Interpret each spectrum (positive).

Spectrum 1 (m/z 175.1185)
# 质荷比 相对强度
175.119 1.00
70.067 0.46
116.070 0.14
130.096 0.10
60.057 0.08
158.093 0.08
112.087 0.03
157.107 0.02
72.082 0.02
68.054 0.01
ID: [M+H]+ of Arginine (C6H14N4O2); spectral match. N=C(N)NCCCC(N)C(=O)O. Class: Organic acids and derivatives > Carboxylic acids and derivatives. RT = 118 s.
Fragment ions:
- 112.087 C5H10N3+
- 116.070 C5H10NO2+ (*CCCC(N)C(=O)O)
- 157.107 C6H13N4O+
- 158.093 C6H12N3O2+
- 175.119 precursor

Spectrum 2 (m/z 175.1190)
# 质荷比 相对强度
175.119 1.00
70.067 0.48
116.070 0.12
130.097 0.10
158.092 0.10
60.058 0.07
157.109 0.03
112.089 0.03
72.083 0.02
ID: Arginine, C6H14N4O2, [M+H]+, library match (level 2). SMILES N=C(N)NCCCC(N)C(=O)O. Compound class: Carboxylic acids and derivatives. RT = 128 s.
Fragment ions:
- 116.070 C5H10NO2+ (*CCCC(N)C(=O)O)
- 130.097 C5H12N3O+
- 158.092 C6H12N3O2+
- 175.119 precursor

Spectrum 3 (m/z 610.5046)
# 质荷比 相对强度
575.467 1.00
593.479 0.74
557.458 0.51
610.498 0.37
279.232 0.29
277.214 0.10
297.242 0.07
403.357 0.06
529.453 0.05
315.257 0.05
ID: Ion C36H68NO6+, likely [M+NH4]+ of C36H64O6; structure open. RT = 129 s.
Fragment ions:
- 279.232 C18H31O2+
- 297.242 C18H33O3+
- 403.357 C27H47O2+
- 557.458 C36H61O4+
- 575.467 C36H63O5+
- 593.479 C36H65O6+
- 610.498 precursor

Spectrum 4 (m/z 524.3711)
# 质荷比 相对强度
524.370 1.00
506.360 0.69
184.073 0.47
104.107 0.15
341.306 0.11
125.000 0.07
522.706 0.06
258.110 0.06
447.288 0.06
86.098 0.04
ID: Fragments are those of a lysophosphatidylcholine. Mass fits LPC 18:0, C26H54NO7P, as [M+H]+. RT = 146 s.
Fragment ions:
- 104.107 C5H14NO+
- 125.000 C2H6O4P+
- 184.073 C5H15NO4P+
- 258.110 C8H21NO6P+
- 341.306 C21H41O3+
- 447.288 C23H44O6P+
- 506.360 C26H53NO6P+
- 524.370 precursor

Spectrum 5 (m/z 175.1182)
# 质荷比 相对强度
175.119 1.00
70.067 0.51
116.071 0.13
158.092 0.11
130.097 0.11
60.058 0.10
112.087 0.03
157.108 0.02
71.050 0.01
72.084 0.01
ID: Level 2: Arginine | C6H14N4O2 | [M+H]+ | N=C(N)NCCCC(N)C(=O)O. Class: Carboxylic acids and derivatives. RT = 168 s.
Fragment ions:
- 71.050 C4H7O+
- 112.087 C5H10N3+
- 116.071 C5H10NO2+ (*CCCC(N)C(=O)O)
- 130.097 C5H12N3O+
- 157.108 C6H13N4O+
- 158.092 C6H12N3O2+
- 175.119 precursor

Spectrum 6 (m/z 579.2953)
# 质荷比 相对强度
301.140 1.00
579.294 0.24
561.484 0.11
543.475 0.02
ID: Ion formula C32H44NaO8+; adduct and structure open. RT = 171 s.
Fragment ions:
- 301.140 C16H22NaO4+
- 579.294 precursor

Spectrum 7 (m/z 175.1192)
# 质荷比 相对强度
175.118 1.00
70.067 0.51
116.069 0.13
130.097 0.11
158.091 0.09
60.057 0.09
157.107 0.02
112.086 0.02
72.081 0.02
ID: Neutral formula C6H14N4O2 ([M+H]+); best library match Arginine, SMILES N=C(N)NCCCC(N)C(=O)O. Compound class: Carboxylic acids and derivatives. RT = 196 s.
Fragment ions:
- 72.081 C4H10N+
- 112.086 C5H10N3+
- 130.097 C5H12N3O+
- 175.118 precursor

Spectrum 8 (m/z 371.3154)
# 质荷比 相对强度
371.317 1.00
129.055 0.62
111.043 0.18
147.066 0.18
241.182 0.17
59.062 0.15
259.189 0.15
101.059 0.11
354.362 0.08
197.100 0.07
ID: Ion formula C22H43O4+; adduct and structure open. Another ion of the same compound would help confirm this. RT = 219 s.
Fragment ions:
- 101.059 C5H9O2+
- 111.043 C6H7O2+
- 129.055 C6H9O3+
- 147.066 C6H11O4+
- 259.189 C14H27O4+
- 371.317 precursor

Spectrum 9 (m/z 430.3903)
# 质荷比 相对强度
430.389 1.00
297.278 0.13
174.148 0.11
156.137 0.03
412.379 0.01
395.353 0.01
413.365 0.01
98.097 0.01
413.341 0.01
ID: Ion C25H52NO4+, likely [M+H]+ of C25H51NO4; structure open. Likely class: Fatty Acyls. RT = 245 s.
Possible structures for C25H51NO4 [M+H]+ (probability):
- CCCCCCCCCCCCCCCC(=O)OC(C)CN(CC(C)O)CC(C)O (in silico): 17%
- none of these: 83%
Fragment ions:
- 98.097 C6H12N+
- 174.148 C9H20NO2+
- 297.278 C19H37O2+
- 395.353 C25H47O3+
- 412.379 C25H50NO3+
- 430.389 precursor

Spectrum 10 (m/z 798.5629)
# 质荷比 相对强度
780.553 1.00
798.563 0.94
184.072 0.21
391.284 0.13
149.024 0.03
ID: Ion C44H81NO9P+, likely [M+H]+ of C44H80NO9P; structure open. Likely class: Glycerophospholipids. RT = 276 s.
Fragment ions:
- 184.072 C5H15NO4P+
- 391.284 C24H39O4+
- 780.553 C44H79NO8P+
- 798.563 precursor

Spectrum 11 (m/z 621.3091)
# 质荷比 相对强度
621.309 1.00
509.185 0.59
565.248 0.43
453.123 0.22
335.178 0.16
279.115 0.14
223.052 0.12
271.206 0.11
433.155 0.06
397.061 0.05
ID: Ion C33H51O7P2+, likely [M+H]+ of C33H50O7P2; structure open. Likely class: Benzene and substituted derivatives. RT = 280 s.
Possible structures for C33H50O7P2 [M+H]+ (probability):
- CC(C)(C)c1ccc(OP2OCC3(CO2)COP(=O)(Oc2ccc(C(C)(C)C)cc2C(C)(C)C)OC3)c(C(C)(C)C)c1: 30%
- CC(C)(C)c1ccc(OP2(=O)OCC3(CO2)COP(=O)(c2ccc(C(C)(C)C)cc2C(C)(C)C)OC3)c(C(C)(C)C)c1 (in silico): 4%
- none of these: 66%
Fragment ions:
- 223.052 C11H12O3P+
- 271.206 C19H27O+
- 279.115 C15H20O3P+
- 397.061 C17H19O7P2+
- 433.155 C19H31O7P2+
- 453.123 C21H27O7P2+
- 509.185 C25H35O7P2+
- 565.248 C29H43O7P2+
- 621.309 precursor

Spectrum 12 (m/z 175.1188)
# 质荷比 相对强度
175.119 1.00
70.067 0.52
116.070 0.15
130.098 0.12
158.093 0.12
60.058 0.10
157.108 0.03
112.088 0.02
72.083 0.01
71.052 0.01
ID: Putatively Arginine (C6H14N4O2, [M+H]+): N=C(N)NCCCC(N)C(=O)O. Belongs to Carboxylic acids and derivatives. RT = 304 s.
Fragment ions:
- 116.070 C5H10NO2+ (*CCCC(N)C(=O)O)
- 130.098 C5H12N3O+
- 157.108 C6H13N4O+
- 158.093 C6H12N3O2+
- 175.119 precursor

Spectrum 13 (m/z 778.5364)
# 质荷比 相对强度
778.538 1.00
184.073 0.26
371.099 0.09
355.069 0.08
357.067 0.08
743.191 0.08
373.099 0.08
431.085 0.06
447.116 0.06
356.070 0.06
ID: Fragments are those of a phosphatidylcholine. Mass fits PC 36:6, C44H76NO8P, as [M+H]+. RT = 331 s.
Fragment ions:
- 184.073 C5H15NO4P+
- 778.538 precursor

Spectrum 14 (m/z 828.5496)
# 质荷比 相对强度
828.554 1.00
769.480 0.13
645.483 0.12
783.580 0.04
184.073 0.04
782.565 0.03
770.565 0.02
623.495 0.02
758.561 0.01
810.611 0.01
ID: Ion C46H80NNaO8P+, likely [M+Na]+ of C46H80NO8P; structure open. Likely class: Glycerophospholipids. RT = 374 s.
Fragment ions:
- 769.480 C43H71NaO8P+
- 828.554 precursor

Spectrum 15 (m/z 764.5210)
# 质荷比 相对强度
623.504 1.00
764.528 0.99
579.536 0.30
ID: Ion formula C43H75NO8P+; adduct and structure open. Likely class: Glycerophospholipids. RT = 378 s.
Fragment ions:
- 579.536 C37H71O4+
- 623.504 C41H67O4+
- 764.528 precursor

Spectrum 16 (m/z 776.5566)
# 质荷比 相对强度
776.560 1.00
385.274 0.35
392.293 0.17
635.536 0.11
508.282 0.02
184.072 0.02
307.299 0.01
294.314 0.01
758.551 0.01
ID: Ion formula C45H79NO7P+; adduct and structure open. Likely class: Glycerophospholipids. RT = 433 s.
Fragment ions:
- 184.072 C5H15NO4P+
- 385.274 C25H37O3+
- 508.282 C27H43NO6P+
- 776.560 precursor

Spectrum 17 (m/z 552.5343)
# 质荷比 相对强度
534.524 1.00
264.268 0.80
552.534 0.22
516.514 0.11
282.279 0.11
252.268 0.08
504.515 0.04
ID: [M+H]+ of Cer 18:1;O2/17:0, C35H69NO3 (rule-based lipid annotation). RT = 435 s.
Fragment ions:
- 252.268 C17H34N+
- 264.268 C18H34N+
- 282.279 C18H36NO+
- 516.514 C35H66NO+
- 534.524 C35H68NO2+
- 552.534 precursor

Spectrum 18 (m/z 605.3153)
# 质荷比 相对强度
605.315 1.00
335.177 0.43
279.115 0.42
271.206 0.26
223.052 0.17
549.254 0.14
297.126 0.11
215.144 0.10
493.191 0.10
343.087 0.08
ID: Level 3: C33H50O6P2 | [M+H]+ | Bis (2,4-di-tert-butylphenyl) pentaerythritol diphosphite or isomer | CC(C)(C)c1ccc(OP2OCC3(CO2)COP(Oc2ccc(C(C)(C)C)cc2C(C)(C)C)OC3)c(C(C)(C)C)c1. RT = 436 s.
Fragment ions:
- 215.144 C15H19O+
- 223.052 C11H12O3P+
- 271.206 C19H27O+
- 279.115 C15H20O3P+
- 335.177 C19H28O3P+
- 605.315 precursor

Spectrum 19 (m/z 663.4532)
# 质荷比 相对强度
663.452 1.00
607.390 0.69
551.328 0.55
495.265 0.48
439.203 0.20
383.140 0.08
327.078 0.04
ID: Level 2: Tris(2,4-di-tert-butylphenyl)phosphate | C42H63O4P | [M+H]+ | CC(C)(C)c1ccc(OP(=O)(Oc2ccc(C(C)(C)C)cc2C(C)(C)C)Oc2ccc(C(C)(C)C)cc2C(C)(C)C)c(C(C)(C)C)c1. Belongs to Organic acids and derivatives / Organic phosphoric acids and derivatives. RT = 453 s.
Fragment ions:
- 383.140 C22H24O4P+
- 439.203 C26H32O4P+
- 495.265 C30H40O4P+
- 551.328 C34H48O4P+
- 607.390 C38H56O4P+
- 663.452 precursor

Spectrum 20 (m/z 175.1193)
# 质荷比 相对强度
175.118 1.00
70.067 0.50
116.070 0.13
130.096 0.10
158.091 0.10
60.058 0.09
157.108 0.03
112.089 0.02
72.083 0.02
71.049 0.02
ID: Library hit: Arginine; C6H14N4O2; [M+H]+; N=C(N)NCCCC(N)C(=O)O. (Carboxylic acids and derivatives). RT = 458 s.
Fragment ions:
- 71.049 C4H7O+
- 116.070 C5H10NO2+ (*CCCC(N)C(=O)O)
- 157.108 C6H13N4O+
- 158.091 C6H12N3O2+
- 175.118 precursor

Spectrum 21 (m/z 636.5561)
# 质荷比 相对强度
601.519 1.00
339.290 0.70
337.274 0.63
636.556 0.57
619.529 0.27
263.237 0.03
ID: DG 18:1_18:2, C39H70O5, [M+NH4]+; diacylglycerol by its class-specific fragments. RT = 458 s.
Fragment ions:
- 337.274 C21H37O3+
- 339.290 C21H39O3+
- 601.519 C39H69O4+
- 619.529 C39H71O5+
- 636.556 precursor

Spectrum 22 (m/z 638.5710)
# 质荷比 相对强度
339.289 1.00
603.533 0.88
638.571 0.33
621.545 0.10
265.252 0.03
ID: Fragments are those of a diacylglycerol. Mass fits DG 18:1_18:1, C39H72O5, as [M+NH4]+. RT = 481 s.
Fragment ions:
- 339.289 C21H39O3+
- 603.533 C39H71O4+
- 621.545 C39H73O5+
- 638.571 precursor

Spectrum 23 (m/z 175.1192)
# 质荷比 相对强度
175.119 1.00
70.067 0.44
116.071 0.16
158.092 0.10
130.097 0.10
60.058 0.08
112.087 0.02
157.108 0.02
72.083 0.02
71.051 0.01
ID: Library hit: Arginine; C6H14N4O2; [M+H]+; N=C(N)NCCCC(N)C(=O)O. Class: Carboxylic acids and derivatives. RT = 483 s.
Fragment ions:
- 112.087 C5H10N3+
- 116.071 C5H10NO2+ (*CCCC(N)C(=O)O)
- 130.097 C5H12N3O+
- 157.108 C6H13N4O+
- 158.092 C6H12N3O2+
- 175.119 precursor

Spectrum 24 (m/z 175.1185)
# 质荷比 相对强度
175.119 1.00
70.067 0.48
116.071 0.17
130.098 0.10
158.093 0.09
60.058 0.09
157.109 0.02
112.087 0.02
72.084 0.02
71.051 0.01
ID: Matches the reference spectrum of Arginine. Formula C6H14N4O2, ion [M+H]+, structure N=C(N)NCCCC(N)C(=O)O. (Organic acids and derivatives / Carboxylic acids and derivatives). RT = 493 s.
Fragment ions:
- 112.087 C5H10N3+
- 116.071 C5H10NO2+ (*CCCC(N)C(=O)O)
- 130.098 C5H12N3O+
- 157.109 C6H13N4O+
- 158.093 C6H12N3O2+
- 175.119 precursor

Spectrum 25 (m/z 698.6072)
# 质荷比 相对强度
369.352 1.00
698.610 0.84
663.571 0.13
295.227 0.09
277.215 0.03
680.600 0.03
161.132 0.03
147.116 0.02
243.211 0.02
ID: Ion C45H80NO4+, likely [M+NH4]+ of C45H76O4; structure open. Likely class: Steroids and steroid derivatives. RT = 511 s.
Fragment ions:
- 295.227 C18H31O3+
- 369.352 C27H45+
- 663.571 C45H75O3+
- 698.610 precursor

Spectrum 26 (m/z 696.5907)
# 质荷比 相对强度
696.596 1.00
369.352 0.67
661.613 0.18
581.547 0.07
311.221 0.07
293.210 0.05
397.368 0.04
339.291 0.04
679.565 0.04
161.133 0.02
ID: Ion C45H78NO4+, likely [M+NH4]+ of C45H74O4; structure open. Likely class: Steroids and steroid derivatives. RT = 557 s.
Fragment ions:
- 293.210 C18H29O3+
- 311.221 C18H31O4+
- 339.291 C21H39O3+
- 369.352 C27H45+
- 397.368 C25H49O3+
- 581.547 C37H73O4+
- 679.565 C45H75O4+
- 696.596 precursor

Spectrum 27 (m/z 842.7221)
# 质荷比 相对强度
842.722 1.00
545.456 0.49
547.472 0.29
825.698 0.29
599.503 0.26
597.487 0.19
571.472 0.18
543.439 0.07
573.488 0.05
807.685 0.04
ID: Level 3: TG 50:5 | C53H92O6 | [M+NH4]+. RT = 582 s.
Fragment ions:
- 543.439 C35H59O4+
- 545.456 C35H61O4+
- 547.472 C35H63O4+
- 571.472 C37H63O4+
- 573.488 C37H65O4+
- 597.487 C39H65O4+
- 599.503 C39H67O4+
- 807.685 C53H91O5+
- 825.698 C53H93O6+
- 842.722 precursor

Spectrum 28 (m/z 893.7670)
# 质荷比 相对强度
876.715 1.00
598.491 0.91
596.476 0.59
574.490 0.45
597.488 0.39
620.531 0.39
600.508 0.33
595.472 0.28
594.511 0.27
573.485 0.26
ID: No confident match or formula. RT = 582 s

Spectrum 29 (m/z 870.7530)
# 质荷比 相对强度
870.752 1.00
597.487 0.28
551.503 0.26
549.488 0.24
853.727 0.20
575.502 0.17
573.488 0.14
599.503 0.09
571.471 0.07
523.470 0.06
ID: Level 3: TG 52:5 | C55H96O6 | [M+NH4]+. RT = 609 s.
Fragment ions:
- 523.470 C33H63O4+
- 549.488 C35H65O4+
- 551.503 C35H67O4+
- 571.471 C37H63O4+
- 573.488 C37H65O4+
- 575.502 C37H67O4+
- 597.487 C39H65O4+
- 599.503 C39H67O4+
- 853.727 C55H97O6+
- 870.752 precursor

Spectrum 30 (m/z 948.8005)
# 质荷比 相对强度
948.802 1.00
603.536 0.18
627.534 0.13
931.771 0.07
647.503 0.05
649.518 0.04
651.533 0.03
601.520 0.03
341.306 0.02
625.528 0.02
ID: Lipid: TG 58:8 (C61H102O6, [M+NH4]+). RT = 621 s.
Fragment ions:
- 341.306 C21H41O3+
- 601.520 C39H69O4+
- 603.536 C39H71O4+
- 627.534 C41H71O4+
- 647.503 C43H67O4+
- 649.518 C43H69O4+
- 651.533 C43H71O4+
- 931.771 C61H103O6+
- 948.802 precursor

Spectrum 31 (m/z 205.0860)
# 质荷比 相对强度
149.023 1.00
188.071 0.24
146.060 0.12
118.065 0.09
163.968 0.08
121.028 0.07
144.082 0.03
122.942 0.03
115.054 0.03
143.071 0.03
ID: Ion formula C12H13O3+; adduct and structure open. Likely class: Benzene and substituted derivatives. RT = 680 s.
Fragment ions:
- 121.028 C7H5O2+
- 149.023 C8H5O3+

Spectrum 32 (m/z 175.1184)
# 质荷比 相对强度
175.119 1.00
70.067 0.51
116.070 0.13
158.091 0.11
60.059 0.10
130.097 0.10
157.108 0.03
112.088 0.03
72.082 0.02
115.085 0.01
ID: C6H14N4O2, seen as [M+H]+. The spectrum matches Arginine, N=C(N)NCCCC(N)C(=O)O (MSI level 2). (Organic acids and derivatives > Carboxylic acids and derivatives). RT = 685 s.
Fragment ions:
- 116.070 C5H10NO2+ (*CCCC(N)C(=O)O)
- 130.097 C5H12N3O+
- 157.108 C6H13N4O+
- 175.119 precursor

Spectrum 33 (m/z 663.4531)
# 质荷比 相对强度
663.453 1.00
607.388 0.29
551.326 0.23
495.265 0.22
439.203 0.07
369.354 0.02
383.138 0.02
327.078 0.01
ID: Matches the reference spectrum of Tris(2,4-di-tert-butylphenyl)phosphate. Formula C42H63O4P, ion [M+H]+, structure CC(C)(C)c1ccc(OP(=O)(Oc2ccc(C(C)(C)C)cc2C(C)(C)C)Oc2ccc(C(C)(C)C)cc2C(C)(C)C)c(C(C)(C)C)c1. Compound class: Organic acids and derivatives > Organic phosphoric acids and derivatives. RT = 752 s.
Fragment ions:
- 439.203 C26H32O4P+
- 495.265 C30H40O4P+
- 551.326 C34H48O4P+
- 607.388 C38H56O4P+
- 663.453 precursor

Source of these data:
Run type: pooled QC
Method: QTOF positive mode
Project: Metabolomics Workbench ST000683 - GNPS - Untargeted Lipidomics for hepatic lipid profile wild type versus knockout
